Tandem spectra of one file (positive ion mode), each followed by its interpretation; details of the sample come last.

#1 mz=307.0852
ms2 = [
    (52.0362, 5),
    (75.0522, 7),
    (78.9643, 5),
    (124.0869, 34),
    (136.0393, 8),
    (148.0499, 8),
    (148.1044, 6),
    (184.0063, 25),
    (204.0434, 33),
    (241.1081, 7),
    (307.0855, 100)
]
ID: Ion C13H15N4O3S+, likely [M+H]+ of C13H14N4O3S; structure open. Estimated probability 0.94. Observed at 141 s.
Assigned peaks: m/z 124.0869 C6H10N3+ | m/z 136.0393 C7H6NO2+ | m/z 148.0499 C7H6N3O+ | m/z 184.0063 C7H6NO3S+ | m/z 204.0434 C6H10N3O3S+ | m/z 241.1081 C13H13N4O+ (loss of H2O2S) | m/z 307.0855 C13H15N4O3S+ precursor
Ranked candidates for C13H14N4O3S [M+H]+: Cc1cc(C)nc(NS(=O)(=O)c2ccc(NC=O)cc2)n1 (0.45) | formylsulfamethin, Cc1cc(NS(=O)(=O)c2ccc(NC=O)cc2)nc(C)n1 (0.11) | C=Nc1ccc(S(=O)(=O)Nc2nc(C)cc(C)n2)cc1O (in silico) (0.03) | other (0.41)

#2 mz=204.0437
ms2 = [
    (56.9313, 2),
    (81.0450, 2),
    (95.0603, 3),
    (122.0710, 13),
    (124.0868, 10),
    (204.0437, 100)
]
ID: Ion C6H10N3O3S+, likely [M+H]+ of C6H9N3O3S; structure open. Estimated probability 0.91. Observed at 143 s.
Assigned peaks: m/z 81.0450 C4H5N2+ | m/z 95.0603 C5H7N2+ | m/z 122.0710 C6H8N3+ (loss of H2O3S) | m/z 124.0868 C6H10N3+ (loss of SO3) | m/z 204.0437 C6H10N3O3S+ precursor

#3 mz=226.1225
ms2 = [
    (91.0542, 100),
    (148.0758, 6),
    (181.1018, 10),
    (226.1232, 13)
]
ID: The ion is C15H16NO+. Estimated probability 1.00. Observed at 303 s.
Assigned peaks: m/z 91.0542 C7H7+ | m/z 148.0758 C9H10NO+ (loss of C6H6) | m/z 181.1018 C14H13+ (loss of CH3NO) | m/z 226.1232 C15H16NO+ precursor

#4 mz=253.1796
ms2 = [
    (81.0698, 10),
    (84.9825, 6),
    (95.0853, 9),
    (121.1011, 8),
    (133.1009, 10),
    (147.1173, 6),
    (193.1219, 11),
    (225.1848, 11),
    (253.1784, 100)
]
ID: Ion C15H25O3+, likely [M+H]+ of C15H24O3; structure open. Estimated probability 0.83. Observed at 278 s.
Assigned peaks: m/z 81.0698 C6H9+ | m/z 95.0853 C7H11+ | m/z 121.1011 C9H13+ | m/z 133.1009 C10H13+ | m/z 147.1173 C11H15+ | m/z 193.1219 C12H17O2+ (loss of C3H8O) | m/z 225.1848 C14H25O2+ (loss of CO) | m/z 253.1784 C15H25O3+ precursor
Ranked candidates for C15H24O3 [M+H]+: CC(C)C12C=C3C(C)(O)CCC3(OO1)C(C)CC2 (0.13) | other (0.87)

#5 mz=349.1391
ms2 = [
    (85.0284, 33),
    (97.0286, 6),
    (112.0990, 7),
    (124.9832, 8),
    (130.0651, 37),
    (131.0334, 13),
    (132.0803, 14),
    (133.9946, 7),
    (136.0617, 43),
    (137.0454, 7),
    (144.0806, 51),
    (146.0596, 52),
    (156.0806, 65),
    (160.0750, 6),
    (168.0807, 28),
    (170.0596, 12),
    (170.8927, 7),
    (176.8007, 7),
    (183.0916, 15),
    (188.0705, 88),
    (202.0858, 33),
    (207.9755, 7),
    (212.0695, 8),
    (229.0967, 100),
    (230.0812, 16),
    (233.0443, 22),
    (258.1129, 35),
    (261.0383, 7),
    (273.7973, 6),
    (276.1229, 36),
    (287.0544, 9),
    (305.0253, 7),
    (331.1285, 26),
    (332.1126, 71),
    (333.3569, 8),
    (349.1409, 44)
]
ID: The ion is C17H21N2O6+. Estimated probability 1.00. Observed at 48 s.
Assigned peaks: m/z 85.0284 C4H5O2+ | m/z 97.0286 C5H5O2+ | m/z 130.0651 C9H8N+ | m/z 131.0334 C5H7O4+ | m/z 132.0803 C9H10N+ | m/z 137.0454 C4H9O5+ | m/z 144.0806 C10H10N+ | m/z 146.0596 C9H8NO+ | m/z 156.0806 C11H10N+ | m/z 160.0750 C10H10NO+ | m/z 168.0807 C12H10N+ | m/z 170.0596 C11H8NO+ | m/z 183.0916 C12H11N2+ | m/z 188.0705 C11H10NO2+ | m/z 202.0858 C12H12NO2+ | m/z 212.0695 C13H10NO2+ | m/z 229.0967 C13H13N2O2+ | m/z 230.0812 C13H12NO3+ | m/z 233.0443 C12H9O5+ | m/z 258.1129 C15H16NO3+ (loss of C2H5NO3) | m/z 261.0383 C13H9O6+ (loss of C4H12N2) | m/z 276.1229 C15H18NO4+ (loss of C2H3NO2) | m/z 331.1285 C17H19N2O5+ (loss of H2O) | m/z 332.1126 C17H18NO6+ (loss of NH3) | m/z 349.1409 C17H21N2O6+ precursor

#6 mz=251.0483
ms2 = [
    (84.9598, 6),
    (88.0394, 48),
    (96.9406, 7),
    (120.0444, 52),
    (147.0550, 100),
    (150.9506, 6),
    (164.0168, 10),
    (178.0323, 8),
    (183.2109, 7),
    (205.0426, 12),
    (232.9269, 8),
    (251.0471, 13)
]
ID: Ion C11H11N2O3S+, likely [M+H]+ of C11H10N2O3S; structure open. Estimated probability 0.96. Observed at 96 s.
Assigned peaks: m/z 88.0394 C3H6NO2+ | m/z 120.0444 C7H6NO+ | m/z 147.0550 C8H7N2O+ | m/z 164.0168 C8H6NOS+ (loss of C3H5NO2) | m/z 178.0323 C9H8NOS+ (loss of C2H3NO2) | m/z 205.0426 C10H9N2OS+ (loss of CH2O2) | m/z 251.0471 C11H11N2O3S+ precursor
Ranked candidates for C11H10N2O3S [M+H]+: O=C(O)C1CSC2(N1)C(=O)Nc1ccccc12 (0.26) | O=C(O)C1CSC2Nc3ccccc3C(=O)N21 (in silico) (0.09) | other (0.65)

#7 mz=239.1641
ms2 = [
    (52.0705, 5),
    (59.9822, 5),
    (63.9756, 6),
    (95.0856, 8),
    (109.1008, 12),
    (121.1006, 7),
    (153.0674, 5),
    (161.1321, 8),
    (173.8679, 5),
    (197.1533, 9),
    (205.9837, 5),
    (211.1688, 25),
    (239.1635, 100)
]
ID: The ion is C14H23O3+. Estimated probability 0.97. Observed at 252 s.
Assigned peaks: m/z 95.0856 C7H11+ | m/z 109.1008 C8H13+ | m/z 121.1006 C9H13+ | m/z 161.1321 C12H17+ (loss of C2H6O3) | m/z 197.1533 C12H21O2+ (loss of C2H2O) | m/z 211.1688 C13H23O2+ (loss of CO) | m/z 239.1635 C14H23O3+ precursor
Ranked candidates for C14H22O3 [M+H]+: geranyl acetoacetate, CC(=O)CC(=O)OCC=C(C)CCC=C(C)C (0.13) | 2-(5-formyl-2,6,6-trimethylcyclohexen-1-yl)ethyl acetate, CC(=O)OCCC1=C(C)CCC(C=O)C1(C)C (0.04) | CC(=O)OC(C)C12CC3C(CC1(C)O2)C3(C)C (0.04) | other (0.79)

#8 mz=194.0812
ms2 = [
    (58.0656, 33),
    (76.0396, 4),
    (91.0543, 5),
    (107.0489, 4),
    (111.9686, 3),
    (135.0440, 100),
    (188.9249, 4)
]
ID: The ion is C10H12NO3+. Estimated probability 0.99. Observed at 128 s.
Assigned peaks: m/z 58.0656 C3H8N+ | m/z 76.0396 C2H6NO2+ | m/z 91.0543 C7H7+ | m/z 135.0440 C8H7O2+ (loss of C2H5NO)
Ranked candidates for C10H11NO3 [M+H]+: Phenylacetylglycine, O=C(O)CNC(=O)Cc1ccccc1 (0.22) | other (0.78)

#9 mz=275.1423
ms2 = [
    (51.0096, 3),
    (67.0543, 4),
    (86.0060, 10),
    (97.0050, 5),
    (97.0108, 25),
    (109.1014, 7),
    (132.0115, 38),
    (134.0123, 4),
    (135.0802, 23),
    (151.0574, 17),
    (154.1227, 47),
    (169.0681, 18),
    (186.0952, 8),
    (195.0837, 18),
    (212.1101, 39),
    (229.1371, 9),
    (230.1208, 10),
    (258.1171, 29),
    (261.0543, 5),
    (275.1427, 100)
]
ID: Ion C12H23N2O3S+, likely [M+H]+ of C12H22N2O3S; structure open. Estimated probability 0.81. Observed at 132 s.
Assigned peaks: m/z 67.0543 C5H7+ | m/z 86.0060 C3H4NS+ | m/z 97.0108 C5H5S+ | m/z 109.1014 C8H13+ | m/z 132.0115 C4H6NO2S+ | m/z 135.0802 C9H11O+ | m/z 151.0574 C9H11S+ | m/z 154.1227 C9H16NO+ | m/z 169.0681 C9H13OS+ | m/z 186.0952 C9H16NOS+ (loss of C3H7NO2) | m/z 195.0837 C11H15OS+ (loss of CH8N2O2) | m/z 212.1101 C11H18NOS+ (loss of CH5NO2) | m/z 229.1371 C11H21N2OS+ (loss of CH2O2) | m/z 230.1208 C11H20NO2S+ (loss of CH3NO) | m/z 275.1427 C12H23N2O3S+ precursor
Ranked candidates for C12H22N2O3S [M+H]+: NC(=O)CCCCCCCC1NC(C(=O)O)CS1 (in silico) (0.13) | other (0.87)

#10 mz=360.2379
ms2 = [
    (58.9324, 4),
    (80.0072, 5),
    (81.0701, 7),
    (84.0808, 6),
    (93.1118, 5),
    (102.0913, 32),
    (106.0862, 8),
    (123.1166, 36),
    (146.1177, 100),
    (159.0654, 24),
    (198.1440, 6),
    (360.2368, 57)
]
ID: The ion is C18H34NO6+. Estimated probability 0.99. Observed at 148 s.
Assigned peaks: m/z 81.0701 C6H9+ | m/z 84.0808 C5H10N+ | m/z 102.0913 C5H12NO+ | m/z 106.0862 C4H12NO2+ | m/z 123.1166 C9H15+ | m/z 146.1177 C7H16NO2+ | m/z 159.0654 C7H11O4+ | m/z 360.2368 C18H34NO6+ precursor

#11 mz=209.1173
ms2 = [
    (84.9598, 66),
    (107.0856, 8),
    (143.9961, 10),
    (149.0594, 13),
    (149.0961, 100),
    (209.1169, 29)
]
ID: The ion is C12H17O3+. Estimated probability 0.99. Observed at 262 s.
Assigned peaks: m/z 107.0856 C8H11+ | m/z 149.0594 C9H9O2+ (loss of C3H8O) | m/z 149.0961 C10H13O+ (loss of C2H4O2) | m/z 209.1169 C12H17O3+ precursor

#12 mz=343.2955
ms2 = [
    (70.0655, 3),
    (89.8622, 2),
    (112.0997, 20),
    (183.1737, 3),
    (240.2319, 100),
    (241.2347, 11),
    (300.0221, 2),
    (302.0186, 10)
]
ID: The ion is C19H39N2O3+. Class: Carboxylic acids and derivatives. Estimated probability 1.00. Observed at 295 s.
Assigned peaks: m/z 240.2319 C15H30NO+

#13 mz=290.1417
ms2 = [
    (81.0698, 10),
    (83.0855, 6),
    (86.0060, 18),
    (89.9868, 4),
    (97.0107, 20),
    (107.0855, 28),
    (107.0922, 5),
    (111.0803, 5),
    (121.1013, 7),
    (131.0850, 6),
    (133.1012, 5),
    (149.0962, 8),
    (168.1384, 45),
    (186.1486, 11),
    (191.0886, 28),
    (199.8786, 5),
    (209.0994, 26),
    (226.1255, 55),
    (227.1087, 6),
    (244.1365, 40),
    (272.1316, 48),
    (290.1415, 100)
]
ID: Ion C13H24NO4S+, likely [M+H]+ of C13H23NO4S; structure open. Class: Carboxylic acids and derivatives. Estimated probability 0.94. Observed at 191 s.
Assigned peaks: m/z 81.0698 C6H9+ | m/z 83.0855 C6H11+ | m/z 86.0060 C3H4NS+ | m/z 97.0107 C5H5S+ | m/z 107.0855 C8H11+ | m/z 111.0803 C7H11O+ | m/z 121.1013 C9H13+ | m/z 131.0850 C10H11+ | m/z 133.1012 C10H13+ | m/z 149.0962 C10H13O+ | m/z 168.1384 C10H18NO+ | m/z 186.1486 C10H20NO2+ | m/z 191.0886 C12H15S+ (loss of CH9NO4) | m/z 209.0994 C12H17OS+ (loss of CH7NO3) | m/z 226.1255 C12H20NOS+ (loss of CH2O2 + H2O) | m/z 244.1365 C12H22NO2S+ (loss of CH2O2) | m/z 272.1316 C13H22NO3S+ (loss of H2O) | m/z 290.1415 C13H24NO4S+ precursor
Ranked candidates for C13H23NO4S [M+H]+: O=C(O)CCCCCCCCC1NC(C(=O)O)CS1 (in silico) (0.18) | other (0.82)

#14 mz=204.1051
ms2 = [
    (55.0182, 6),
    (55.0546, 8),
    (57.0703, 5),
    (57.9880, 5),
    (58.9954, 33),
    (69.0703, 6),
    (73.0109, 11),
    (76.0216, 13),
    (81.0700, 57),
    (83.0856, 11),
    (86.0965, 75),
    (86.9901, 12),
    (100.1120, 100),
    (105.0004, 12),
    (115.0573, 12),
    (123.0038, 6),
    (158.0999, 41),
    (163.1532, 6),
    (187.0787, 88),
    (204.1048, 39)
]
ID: Ion C9H18NO2S+, likely [M+H]+ of C9H17NO2S; structure open. Estimated probability 0.97. Observed at 173 s.
Assigned peaks: m/z 55.0182 C3H3O+ | m/z 55.0546 C4H7+ | m/z 57.0703 C4H9+ | m/z 58.9954 C2H3S+ | m/z 69.0703 C5H9+ | m/z 73.0109 C3H5S+ | m/z 76.0216 C2H6NS+ | m/z 81.0700 C6H9+ | m/z 83.0856 C6H11+ | m/z 86.0965 C5H12N+ | m/z 86.9901 C3H3OS+ | m/z 100.1120 C6H14N+ | m/z 105.0004 C3H5O2S+ (loss of C6H13N) | m/z 115.0573 C6H11S+ (loss of C3H7NO2) | m/z 158.0999 C8H16NS+ (loss of CH2O2) | m/z 187.0787 C9H15O2S+ (loss of NH3) | m/z 204.1048 C9H18NO2S+ precursor
Ranked candidates for C9H17NO2S [M+H]+: 2-pentyl-1,3-thiazolidine-4-carboxylic acid, CCCCCC1NC(C(=O)O)CS1 (0.27) | 2-pentan-2-yl-1,3-thiazolidine-4-carboxylic acid, CCCC(C)C1NC(C(=O)O)CS1 (0.12) | CC(C)CCC1NC(C(=O)O)CS1 (in silico) (0.04) | CCC(C)CC1NC(C(=O)O)CS1 (in silico) (0.03) | other (0.54)

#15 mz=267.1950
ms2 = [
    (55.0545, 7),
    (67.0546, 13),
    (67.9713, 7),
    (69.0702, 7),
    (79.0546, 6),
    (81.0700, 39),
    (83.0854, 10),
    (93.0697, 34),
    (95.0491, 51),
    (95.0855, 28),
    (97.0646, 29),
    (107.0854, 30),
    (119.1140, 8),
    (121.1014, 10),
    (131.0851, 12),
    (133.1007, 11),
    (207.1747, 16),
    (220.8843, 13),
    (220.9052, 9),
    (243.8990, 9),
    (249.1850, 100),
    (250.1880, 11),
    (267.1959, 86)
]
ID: The ion is C16H27O3+. Estimated probability 1.00. Observed at 308 s.
Assigned peaks: m/z 55.0545 C4H7+ | m/z 67.0546 C5H7+ | m/z 69.0702 C5H9+ | m/z 79.0546 C6H7+ | m/z 81.0700 C6H9+ | m/z 83.0854 C6H11+ | m/z 93.0697 C7H9+ | m/z 95.0491 C6H7O+ | m/z 95.0855 C7H11+ | m/z 97.0646 C6H9O+ | m/z 107.0854 C8H11+ | m/z 121.1014 C9H13+ | m/z 131.0851 C10H11+ | m/z 133.1007 C10H13+ | m/z 207.1747 C14H23O+ (loss of C2H4O2) | m/z 249.1850 C16H25O2+ (loss of H2O) | m/z 267.1959 C16H27O3+ precursor

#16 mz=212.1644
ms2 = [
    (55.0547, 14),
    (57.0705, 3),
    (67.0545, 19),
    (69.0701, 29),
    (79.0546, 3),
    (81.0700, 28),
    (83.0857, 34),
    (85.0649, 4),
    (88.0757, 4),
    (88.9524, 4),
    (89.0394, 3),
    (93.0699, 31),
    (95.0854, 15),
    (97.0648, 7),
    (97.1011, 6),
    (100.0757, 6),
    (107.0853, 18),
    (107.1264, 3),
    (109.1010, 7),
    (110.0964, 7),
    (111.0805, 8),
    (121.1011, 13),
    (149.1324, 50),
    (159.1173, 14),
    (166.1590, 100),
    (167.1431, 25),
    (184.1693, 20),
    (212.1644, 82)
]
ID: The ion is C12H22NO2+. Estimated probability 1.00. Observed at 236 s.
Assigned peaks: m/z 55.0547 C4H7+ | m/z 67.0545 C5H7+ | m/z 69.0701 C5H9+ | m/z 81.0700 C6H9+ | m/z 83.0857 C6H11+ | m/z 88.0757 C4H10NO+ | m/z 93.0699 C7H9+ | m/z 95.0854 C7H11+ | m/z 97.0648 C6H9O+ | m/z 97.1011 C7H13+ | m/z 100.0757 C5H10NO+ | m/z 107.0853 C8H11+ | m/z 109.1010 C8H13+ | m/z 110.0964 C7H12N+ | m/z 111.0805 C7H11O+ | m/z 121.1011 C9H13+ (loss of C3H9NO2) | m/z 149.1324 C11H17+ (loss of CH5NO2) | m/z 159.1173 C12H15+ (loss of 2 H2O + NH3) | m/z 166.1590 C11H20N+ (loss of CH2O2) | m/z 167.1431 C11H19O+ (loss of CH3NO) | m/z 184.1693 C11H22NO+ (loss of CO) | m/z 212.1644 C12H22NO2+ precursor

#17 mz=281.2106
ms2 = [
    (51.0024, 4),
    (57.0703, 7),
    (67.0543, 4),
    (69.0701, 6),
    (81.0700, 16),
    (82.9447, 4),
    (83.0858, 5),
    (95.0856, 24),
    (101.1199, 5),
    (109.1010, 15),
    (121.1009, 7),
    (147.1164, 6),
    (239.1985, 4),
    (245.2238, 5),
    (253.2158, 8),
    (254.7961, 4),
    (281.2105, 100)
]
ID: The ion is C17H29O3+. Estimated probability 0.99. Observed at 323 s.
Assigned peaks: m/z 57.0703 C4H9+ | m/z 67.0543 C5H7+ | m/z 69.0701 C5H9+ | m/z 81.0700 C6H9+ | m/z 83.0858 C6H11+ | m/z 95.0856 C7H11+ | m/z 109.1010 C8H13+ | m/z 121.1009 C9H13+ | m/z 147.1164 C11H15+ | m/z 253.2158 C16H29O2+ (loss of CO) | m/z 281.2105 C17H29O3+ precursor

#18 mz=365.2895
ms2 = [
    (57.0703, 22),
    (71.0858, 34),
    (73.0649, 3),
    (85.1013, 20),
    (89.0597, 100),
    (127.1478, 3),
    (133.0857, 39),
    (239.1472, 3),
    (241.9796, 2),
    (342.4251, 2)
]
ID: Ion C19H41O6+, likely [M+H]+ of C19H40O6; structure open. Estimated probability 0.98. Observed at 354 s.
Assigned peaks: m/z 57.0703 C4H9+ | m/z 71.0858 C5H11+ | m/z 85.1013 C6H13+ | m/z 89.0597 C4H9O2+ | m/z 133.0857 C6H13O3+
Ranked candidates for C19H40O6 [M+H]+: 3,6,9,12,15-Pentaoxatetracosan-1-ol, CCCCCCCCCOCCOCCOCCOCCOCCO (0.30) | CC(C)CCCCCCOCCOCCOCCOCCOCCO (0.12) | CCCCCC(C)CCOCCOCCOCCOCCOCCO (0.04) | CCC(C)CCCCCOCCOCCOCCOCCOCCO (0.04) | other (0.50)

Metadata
Sample origin: Rattus norvegicus
Acquired on: Q Exactive
Preparation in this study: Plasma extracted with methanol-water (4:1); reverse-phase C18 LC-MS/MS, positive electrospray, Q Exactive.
Sample metadata: method: C18 reverse phase, positive mode, Q Exactive; strain: Sprague-Dawley; treatment: control diet; time: day 60; light cycle: circadian disruption; latitude and longitude as deposited: 40.10 N, 102.50 W; extract: methanol-water (4:1); material: blood plasma
Dataset: ONR Primary - Rat - plasma
